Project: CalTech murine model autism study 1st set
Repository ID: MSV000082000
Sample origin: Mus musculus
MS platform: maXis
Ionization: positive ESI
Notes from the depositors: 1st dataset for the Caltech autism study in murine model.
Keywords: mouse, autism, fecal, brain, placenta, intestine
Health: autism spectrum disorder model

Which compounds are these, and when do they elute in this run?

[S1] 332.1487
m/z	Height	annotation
318.252	6.8
243.100	6.1	C15H15O3+ (loss of C3H7NO2)
236.120	7.7
227.207	9.3
220.922	11.6
201.131	8.0
200.942	6.4
150.068	9.3
149.059	100.0	C9H9O2+
141.081	7.5
Annotation: Composition C18H22NO5+; not identified further. Eluted at 7.8 min.

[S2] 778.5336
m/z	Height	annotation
778.536	62.9	C44H77NO8P+ (precursor)
776.577	7.8
720.461	8.5	C40H67NO8P+ (loss of C4H10)
719.464	21.9	C41H68O8P+ (loss of C3H9N)
595.466	28.9
573.507	8.6
573.481	10.8
184.074	100.0	C12H10NO+
146.982	31.6
86.097	6.2	C5H12N+
Annotation: [M+H]+ of PC 36:6, C44H76NO8P. Eluted at 10.9 min.

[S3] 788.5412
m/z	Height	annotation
788.542	40.6	C42H79NO10P+ (precursor)
786.603	15.4
649.513	13.3	C36H74O7P+
605.546	8.7	C39H73O4+
604.538	61.1	C35H75NO4P+
603.534	100.0	C39H71O4+
600.505	9.6	C35H71NO4P+
350.261	14.6
341.299	9.6
184.073	79.0	C5H15NO4P+
Annotation: C42H79NO10P+; most likely C42H78NO10P as [M+H]+. No structure assigned. Class: Glycerophospholipids. Eluted at 7.7 min.

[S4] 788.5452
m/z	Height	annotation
788.539	11.8	C42H79NO10P+ (precursor)
786.605	5.0
784.584	4.6
649.515	4.8	C36H74O7P+
604.538	12.5
603.533	50.5	C39H71O4+
185.077	7.8
184.073	100.0
Annotation: PS 36:2, C42H78NO10P, [M+H]+; phosphatidylserine by its class-specific fragments. Eluted at 8.3 min.

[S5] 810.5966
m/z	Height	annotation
810.599	52.4	C44H86NNaO8P+ (precursor)
808.563	6.3
807.578	6.7
751.525	13.9	C41H77NaO8P+ (loss of C3H9N)
628.537	14.3
627.530	38.3
208.000	7.3
184.073	100.0
146.982	15.6	C2H5NaO4P+
125.001	7.6
Annotation: Composition C44H86NNaO8P+; not identified further. Class: Glycerophospholipids. Eluted at 10.1 min.

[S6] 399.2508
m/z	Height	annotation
399.250	100.0	C18H40O7P+ (precursor)
300.165	7.7
299.162	72.5	C12H28O6P+
199.073	29.5	C6H16O5P+
163.074	6.6
143.011	5.1	C2H8O5P+
101.096	11.9	C6H13O+
83.085	4.1	C6H11+
Annotation: C18H39O7P, seen as [M+H]+. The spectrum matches Tri(butoxyethyl)phosphate, CCCCOCCOP(=O)(OCCOCCCC)OCCOCCCC (MSI level 2). Could also be CCCCOC(C)OP(=O)(OC(C)OCCCC)OC(C)OCCCC. (Organic acids and derivatives / Organic phosphoric acids and derivatives). Eluted at 8.8 min.

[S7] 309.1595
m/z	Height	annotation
309.160	100.0	C19H21N2O2+ (precursor)
266.104	7.5
252.086	6.0
251.083	18.5
240.092	6.1
239.081	46.1	C14H11N2O2+ (loss of C5H10)
238.074	97.2	C14H10N2O2+•
237.066	4.8	C14H9N2O2+ (loss of C5H12)
235.083	5.1
223.085	6.0	C14H11N2O+ (loss of C5H10O)
Annotation: C19H21N2O2+; most likely C19H20N2O2 as [M+H]+. No structure assigned. Class: Anthracenes. Eluted at 9.0 min.
Ranked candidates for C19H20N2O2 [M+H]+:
1-amino-4-(pentylamino)anthracene-9,10-dione, CCCCCNc1ccc(N)c2c1C(=O)c1ccccc1C2=O (7%)
CC(C)CCNc1ccc(N)c2c1C(=O)c1ccccc1C2=O (in silico) (5%)
other (88%)
